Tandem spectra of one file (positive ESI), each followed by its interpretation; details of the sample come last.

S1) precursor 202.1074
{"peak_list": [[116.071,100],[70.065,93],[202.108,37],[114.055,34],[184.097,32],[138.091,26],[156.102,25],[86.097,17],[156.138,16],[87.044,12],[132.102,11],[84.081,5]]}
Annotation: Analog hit: 3-hydroxybutyroyl 2-aminopentanoic acid | CCCC(NC(=O)CC(C)O)C(=O)O | [M+H]+ | delta -2.0157 | -H2. Likely C9H15NO4, observed as [M+H]+. Suggests two fewer hydrogens (one more ring or double bond). The formula is firmer than the structure. Observed at 0.6 min.
Assigned peaks: 70.065 = C4H8N+ | 87.044 = C4H7O2+ | 114.055 = C5H8NO2+ loss of C4H8O2 | 116.071 = C5H10NO2+ loss of C4H6O2 | 138.091 = C8H12NO+ loss of CH2O2 + H2O | 156.102 = C8H14NO2+ loss of CH2O2 | 184.097 = C9H14NO3+ loss of H2O | 202.108 = C9H16NO4+ precursor

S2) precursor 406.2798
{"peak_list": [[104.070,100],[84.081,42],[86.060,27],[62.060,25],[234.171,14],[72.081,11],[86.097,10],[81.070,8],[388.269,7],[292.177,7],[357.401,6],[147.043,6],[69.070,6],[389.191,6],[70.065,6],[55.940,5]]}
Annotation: Ion formula probably C20H40NO7+. This ion alone may not settle the call. (p = 0.58). Observed at 3.4 min.
Assigned peaks: 69.070 = C5H9+ | 81.070 = C6H9+ | 147.043 = C9H7O2+ | 234.171 = C11H24NO4+ | 388.269 = C20H38NO6+ loss of H2O

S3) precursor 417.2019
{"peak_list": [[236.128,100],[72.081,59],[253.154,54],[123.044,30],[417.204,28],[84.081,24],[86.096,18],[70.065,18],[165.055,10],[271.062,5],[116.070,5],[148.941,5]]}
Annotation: Likely formula C22H28N2O6 ([M+H]+, ion C22H29N2O6+). Class: Phenols. (p = 0.98). Observed at 2.8 min.
Ranked candidates for C22H28N2O6 [M+H]+: O=C(CCc1ccc(O)c(O)c1)NCCCCNC(=O)CCc1ccc(O)c(O)c1 (in silico) (0.20) | O=C(CCc1ccc(O)cc1O)NCCCCNC(=O)CCc1ccc(O)cc1O (0.04) | not listed (0.76)
Assigned peaks: 70.065 = C4H8N+ | 72.081 = C4H10N+ | 84.081 = C5H10N+ | 86.096 = C5H12N+ | 116.070 = C5H10NO2+ | 123.044 = C7H7O2+ | 165.055 = C9H9O3+ | 236.128 = C13H18NO3+ | 253.154 = C13H21N2O3+ | 417.204 = C22H29N2O6+ precursor

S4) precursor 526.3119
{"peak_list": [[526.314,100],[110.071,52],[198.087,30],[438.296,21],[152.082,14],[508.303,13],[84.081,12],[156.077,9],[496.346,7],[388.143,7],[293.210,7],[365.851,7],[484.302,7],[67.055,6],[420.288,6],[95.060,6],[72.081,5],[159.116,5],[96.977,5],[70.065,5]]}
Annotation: Likely formula C26H43N3O8 ([M+H]+, ion C26H44N3O8+). (p = 0.91). Observed at 3.8 min.
Assigned peaks: 67.055 = C5H7+ | 70.065 = C4H8N+ | 72.081 = C4H10N+ | 84.081 = C5H10N+ | 95.060 = C5H7N2+ | 110.071 = C5H8N3+ | 152.082 = C7H10N3O+ | 156.077 = C6H10N3O2+ | 159.116 = C12H15+ | 198.087 = C8H12N3O3+ | 420.288 = C25H40O5+• | 438.296 = C23H40N3O5+ loss of C3H4O3 | 484.302 = C24H42N3O7+ loss of C2H2O | 508.303 = C26H42N3O7+ loss of H2O | 526.314 = C26H44N3O8+ precursor

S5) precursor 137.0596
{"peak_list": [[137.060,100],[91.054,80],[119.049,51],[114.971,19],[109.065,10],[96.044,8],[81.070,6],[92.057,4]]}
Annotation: [M+H]+, C8H8O2, O=C(O)Cc1ccccc1, Phenylacetic acid [level 2]. Compound class: Benzenoids > Benzene and substituted derivatives. Observed at 2.0 min.
Assigned peaks: 81.070 = C6H9+ loss of C2O2 | 91.054 = C7H7+ benzyl/tropylium | 109.065 = C7H9O+ loss of CO | 119.049 = C8H7O+ loss of H2O | 137.060 = C8H9O2+ precursor

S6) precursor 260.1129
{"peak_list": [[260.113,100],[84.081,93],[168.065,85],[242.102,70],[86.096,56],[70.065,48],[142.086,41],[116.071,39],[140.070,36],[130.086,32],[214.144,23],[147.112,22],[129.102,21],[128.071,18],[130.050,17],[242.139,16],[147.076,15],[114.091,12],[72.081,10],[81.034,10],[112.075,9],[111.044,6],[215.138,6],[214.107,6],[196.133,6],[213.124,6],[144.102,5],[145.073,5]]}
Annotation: Likely formula C11H17NO6 ([M+H]+, ion C11H18NO6+). Class: Carboxylic acids and derivatives. (p = 0.76). Observed at 0.4 min.
Assigned peaks: 70.065 = C4H8N+ | 72.081 = C4H10N+ | 81.034 = C5H5O+ | 84.081 = C5H10N+ | 86.096 = C5H12N+ | 111.044 = C6H7O2+ | 112.075 = C6H10NO+ | 114.091 = C6H12NO+ | 116.071 = C5H10NO2+ | 128.071 = C6H10NO2+ | 130.050 = C5H8NO3+ | 130.086 = C6H12NO2+ | 140.070 = C7H10NO2+ | 142.086 = C7H12NO2+ | 144.102 = C7H14NO2+ | 168.065 = C8H10NO3+ loss of C3H8O3 | 214.107 = C10H16NO4+ loss of CH2O2 | 242.102 = C11H16NO5+ loss of H2O | 260.113 = C11H18NO6+ precursor

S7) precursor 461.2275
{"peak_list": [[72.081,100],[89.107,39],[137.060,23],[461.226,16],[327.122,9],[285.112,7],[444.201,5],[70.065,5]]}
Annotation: Ion formula probably C24H33N2O7+. This ion alone may not settle the call. (p = 0.89). Observed at 3.0 min.
Assigned peaks: 70.065 = C4H8N+ | 72.081 = C4H10N+ | 89.107 = C4H13N2+ | 137.060 = C8H9O2+ | 285.112 = C17H17O4+ | 327.122 = C19H19O5+ | 444.201 = C24H30NO7+ loss of NH3 | 461.226 = C24H33N2O7+ precursor

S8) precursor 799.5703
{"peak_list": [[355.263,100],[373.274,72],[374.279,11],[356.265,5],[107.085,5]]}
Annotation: Ion formula C48H79O9+; adduct and structure open. This ion alone may not settle the call. (p = 0.95). Observed at 4.4 min.
Assigned peaks: 107.085 = C8H11+ | 355.263 = C24H35O2+ | 373.274 = C24H37O3+

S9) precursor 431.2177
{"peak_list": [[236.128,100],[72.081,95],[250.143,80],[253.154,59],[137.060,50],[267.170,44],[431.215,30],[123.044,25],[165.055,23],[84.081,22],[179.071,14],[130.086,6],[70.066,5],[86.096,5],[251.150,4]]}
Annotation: Likely formula C23H30N2O6 ([M+H]+, ion C23H31N2O6+). Class: Phenols. (p = 0.99). Observed at 3.1 min.
Ranked candidates for C23H30N2O6 [M+H]+: COc1cc(CCC(=O)NCCCCNC(=O)CCc2ccc(O)c(O)c2)ccc1O (in silico) (0.20) | COc1ccc(CCC(=O)NCCCCNC(=O)CCc2ccc(O)c(O)c2)cc1O (in silico) (0.03) | not listed (0.77)
Assigned peaks: 70.066 = C4H8N+ | 72.081 = C4H10N+ | 84.081 = C5H10N+ | 86.096 = C5H12N+ | 123.044 = C7H7O2+ | 130.086 = C6H12NO2+ | 137.060 = C8H9O2+ | 165.055 = C9H9O3+ | 179.071 = C10H11O3+ | 236.128 = C13H18NO3+ | 250.143 = C14H20NO3+ | 253.154 = C13H21N2O3+ | 267.170 = C14H23N2O3+ | 431.215 = C23H31N2O6+ precursor

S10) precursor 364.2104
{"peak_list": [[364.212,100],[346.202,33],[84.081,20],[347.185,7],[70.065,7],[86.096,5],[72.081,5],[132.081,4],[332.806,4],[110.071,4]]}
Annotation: The ion is best explained as C20H30NO5+. Observed at 3.3 min.
Assigned peaks: 70.065 = C4H8N+ | 72.081 = C4H10N+ | 84.081 = C5H10N+ | 86.096 = C5H12N+ | 132.081 = C9H10N+ | 346.202 = C20H28NO4+ loss of H2O | 347.185 = C20H27O5+ loss of NH3 | 364.212 = C20H30NO5+ precursor

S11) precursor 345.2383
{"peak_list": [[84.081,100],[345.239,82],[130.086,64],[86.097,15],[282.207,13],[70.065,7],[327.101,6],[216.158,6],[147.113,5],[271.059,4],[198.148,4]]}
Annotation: Likely formula C17H32N2O5 ([M+H]+, ion C17H33N2O5+). (p = 0.82). Observed at 2.0 min.
Ranked candidates for C17H32N2O5 [M+H]+: NCCCCC(NC(=O)CCCCCCCCCC(=O)O)C(=O)O (in silico) (0.15) | not listed (0.85)
Assigned peaks: 70.065 = C4H8N+ | 84.081 = C5H10N+ | 86.097 = C5H12N+ | 130.086 = C6H12NO2+ | 147.113 = C6H15N2O2+ | 198.148 = C11H20NO2+ | 216.158 = C11H22NO3+ | 282.207 = C16H28NO3+ loss of CH5NO2 | 345.239 = C17H33N2O5+ precursor

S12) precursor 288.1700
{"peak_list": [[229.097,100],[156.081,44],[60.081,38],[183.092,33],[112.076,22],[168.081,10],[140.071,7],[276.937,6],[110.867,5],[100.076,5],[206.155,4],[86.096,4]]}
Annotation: Ion formula probably C16H22N3O2+. (p = 0.81). Observed at 2.0 min.
Assigned peaks: 60.081 = C3H10N+ | 86.096 = C5H12N+ | 100.076 = C5H10NO+ | 112.076 = C6H10NO+ | 140.071 = C7H10NO2+ | 156.081 = C11H10N+ | 168.081 = C12H10N+ | 183.092 = C12H11N2+ | 206.155 = C13H20NO+ loss of C3H2N2O | 229.097 = C13H13N2O2+ loss of C3H9N

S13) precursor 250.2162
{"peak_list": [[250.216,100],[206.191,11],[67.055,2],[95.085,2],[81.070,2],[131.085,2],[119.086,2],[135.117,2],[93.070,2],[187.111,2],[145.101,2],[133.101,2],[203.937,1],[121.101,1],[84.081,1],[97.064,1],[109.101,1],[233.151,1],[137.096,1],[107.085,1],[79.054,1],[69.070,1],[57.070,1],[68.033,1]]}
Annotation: Ion formula C16H28NO+; adduct and structure open. (p = 0.99). Observed at 3.9 min.
Assigned peaks: 57.070 = C4H9+ | 67.055 = C5H7+ | 69.070 = C5H9+ | 79.054 = C6H7+ | 81.070 = C6H9+ | 84.081 = C5H10N+ | 93.070 = C7H9+ | 95.085 = C7H11+ | 97.064 = C6H9O+ | 107.085 = C8H11+ | 109.101 = C8H13+ | 119.086 = C9H11+ | 121.101 = C9H13+ | 131.085 = C10H11+ | 133.101 = C10H13+ | 135.117 = C10H15+ | 137.096 = C9H13O+ | 206.191 = C14H24N+ loss of C2H4O | 250.216 = C16H28NO+ precursor

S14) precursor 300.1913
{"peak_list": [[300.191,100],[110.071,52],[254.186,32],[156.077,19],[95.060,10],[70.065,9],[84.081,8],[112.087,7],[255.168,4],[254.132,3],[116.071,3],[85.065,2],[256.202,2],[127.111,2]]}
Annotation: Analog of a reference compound (CCCCCC(CC)NC(Cc1cnc[nH]1)C(=O)O); mass difference +31.9898, +O2. That gives C14H25N3O4 ([M+H]+). The scaffold is a hypothesis. Observed at 0.5 min.
Assigned peaks: 95.060 = C5H7N2+ | 110.071 = C5H8N3+ | 112.087 = C5H10N3+ | 156.077 = C6H10N3O2+ | 254.186 = C13H24N3O2+ loss of CH2O2 | 256.202 = C13H26N3O2+ loss of CO2 | 300.191 = C14H26N3O4+ precursor

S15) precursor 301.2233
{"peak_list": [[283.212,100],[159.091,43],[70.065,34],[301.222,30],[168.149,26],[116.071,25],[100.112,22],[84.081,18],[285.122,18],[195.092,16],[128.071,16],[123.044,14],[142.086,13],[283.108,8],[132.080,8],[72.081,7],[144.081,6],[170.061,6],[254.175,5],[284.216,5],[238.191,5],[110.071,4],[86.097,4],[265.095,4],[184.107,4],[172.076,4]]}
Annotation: Level 4: C14H28N4O3 | [M+H]+. Observed at 2.5 min.
Assigned peaks: 70.065 = C4H8N+ | 72.081 = C4H10N+ | 84.081 = C5H10N+ | 86.097 = C5H12N+ | 100.112 = C6H14N+ | 110.071 = C5H8N3+ | 116.071 = C5H10NO2+ | 123.044 = C7H7O2+ | 128.071 = C6H10NO2+ | 132.080 = C9H10N+ | 142.086 = C7H12NO2+ | 144.081 = C10H10N+ | 159.091 = C10H11N2+ | 168.149 = C9H18N3+ | 184.107 = C8H14N3O2+ | 238.191 = C13H24N3O+ loss of CH5NO2 | 283.212 = C14H27N4O2+ loss of H2O | 301.222 = C14H29N4O3+ precursor

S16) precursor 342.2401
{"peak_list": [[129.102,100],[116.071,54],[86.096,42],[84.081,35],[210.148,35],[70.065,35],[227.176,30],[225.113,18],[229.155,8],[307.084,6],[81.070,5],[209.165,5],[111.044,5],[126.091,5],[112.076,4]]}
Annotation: Likely formula C17H31N3O4 ([M+H]+, ion C17H32N3O4+). (p = 0.96). Observed at 2.7 min.
Ranked candidates for C17H31N3O4 [M+H]+: Ile-Ile-Pro, CCC(C)C(N)C(=O)NC(C(=O)N1CCCC1C(=O)O)C(C)CC (0.09) | Ile-Leu-Pro, CCC(C)C(N)C(=O)NC(CC(C)C)C(=O)N1CCCC1C(=O)O (0.05) | Leu-Ile-Pro, CCC(C)C(NC(=O)C(N)CC(C)C)C(=O)N1CCCC1C(=O)O (0.05) | Leu-Leu-Pro, CC(C)CC(N)C(=O)NC(CC(C)C)C(=O)N1CCCC1C(=O)O (0.04) | not listed (0.77)
Assigned peaks: 70.065 = C4H8N+ | 81.070 = C6H9+ | 84.081 = C5H10N+ | 86.096 = C5H12N+ | 111.044 = C6H7O2+ | 112.076 = C6H10NO+ | 116.071 = C5H10NO2+ | 126.091 = C7H12NO+ | 129.102 = C6H13N2O+ | 209.165 = C12H21N2O+ | 210.148 = C12H20NO2+ | 225.113 = C12H17O4+ | 227.176 = C12H23N2O2+ | 229.155 = C11H21N2O3+

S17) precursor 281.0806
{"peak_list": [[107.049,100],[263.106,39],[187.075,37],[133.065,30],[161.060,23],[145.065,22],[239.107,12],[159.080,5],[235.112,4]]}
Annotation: Ion formula C17H13O4+; adduct and structure open. (p = 0.99). Observed at 3.3 min.
Assigned peaks: 107.049 = C7H7O+ | 133.065 = C9H9O+ | 145.065 = C10H9O+ | 161.060 = C10H9O2+

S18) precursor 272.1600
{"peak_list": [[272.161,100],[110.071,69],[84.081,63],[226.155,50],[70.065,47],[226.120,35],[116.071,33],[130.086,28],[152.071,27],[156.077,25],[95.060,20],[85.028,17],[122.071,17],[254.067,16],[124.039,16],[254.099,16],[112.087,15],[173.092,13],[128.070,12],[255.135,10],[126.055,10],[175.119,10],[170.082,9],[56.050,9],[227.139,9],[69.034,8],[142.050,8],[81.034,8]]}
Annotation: Likely formula C12H21N3O4 ([M+H]+, ion C12H22N3O4+). (p = 0.82). Observed at 0.3 min.
Assigned peaks: 56.050 = C3H6N+ | 69.034 = C4H5O+ | 70.065 = C4H8N+ | 81.034 = C5H5O+ | 84.081 = C5H10N+ | 85.028 = C4H5O2+ | 95.060 = C5H7N2+ | 110.071 = C5H8N3+ | 112.087 = C5H10N3+ | 116.071 = C5H10NO2+ | 122.071 = C6H8N3+ | 124.039 = C6H6NO2+ | 126.055 = C6H8NO2+ | 128.070 = C6H10NO2+ | 130.086 = C6H12NO2+ | 142.050 = C6H8NO3+ | 152.071 = C8H10NO2+ | 156.077 = C6H10N3O2+ | 170.082 = C8H12NO3+ | 173.092 = C7H13N2O3+ loss of C5H9NO | 226.155 = C11H20N3O2+ loss of CH2O2 | 227.139 = C11H19N2O3+ loss of CH3NO | 272.161 = C12H22N3O4+ precursor

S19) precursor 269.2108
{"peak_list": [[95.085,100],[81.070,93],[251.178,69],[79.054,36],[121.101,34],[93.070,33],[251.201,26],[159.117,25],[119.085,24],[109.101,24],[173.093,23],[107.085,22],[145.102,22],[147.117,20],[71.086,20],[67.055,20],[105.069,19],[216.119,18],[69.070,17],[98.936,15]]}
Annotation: Ion formula C16H29O3+; adduct and structure open. (p = 0.96). Observed at 4.7 min.
Assigned peaks: 67.055 = C5H7+ | 69.070 = C5H9+ | 71.086 = C5H11+ | 79.054 = C6H7+ | 81.070 = C6H9+ | 93.070 = C7H9+ | 95.085 = C7H11+ | 107.085 = C8H11+ | 109.101 = C8H13+ | 119.085 = C9H11+ | 121.101 = C9H13+ | 145.102 = C11H13+ | 147.117 = C11H15+ | 251.201 = C16H27O2+ loss of H2O

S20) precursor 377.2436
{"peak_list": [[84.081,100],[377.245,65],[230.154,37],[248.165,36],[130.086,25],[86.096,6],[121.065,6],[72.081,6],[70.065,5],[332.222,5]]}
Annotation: Formula only (level 4): C21H32N2O4, [M+H]+. Observed at 3.0 min.
Assigned peaks: 70.065 = C4H8N+ | 72.081 = C4H10N+ | 84.081 = C5H10N+ | 86.096 = C5H12N+ | 121.065 = C8H9O+ | 130.086 = C6H12NO2+ | 230.154 = C15H20NO+ | 248.165 = C15H22NO2+ | 332.222 = C20H30NO3+ loss of CH3NO | 377.245 = C21H33N2O4+ precursor

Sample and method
Organism: Mus musculus
MS platform: Q Exactive
Time: pre sleep deprivation
Treatment: MV
Latitude and longitude as deposited: 42.06 N, 87.67 W
Material: stool
Extract: methanol-water (1:1)
Sleep: ad libitum
Method: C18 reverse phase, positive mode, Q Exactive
Strain: C57BL/6N
Title: ONR Primary - Stool
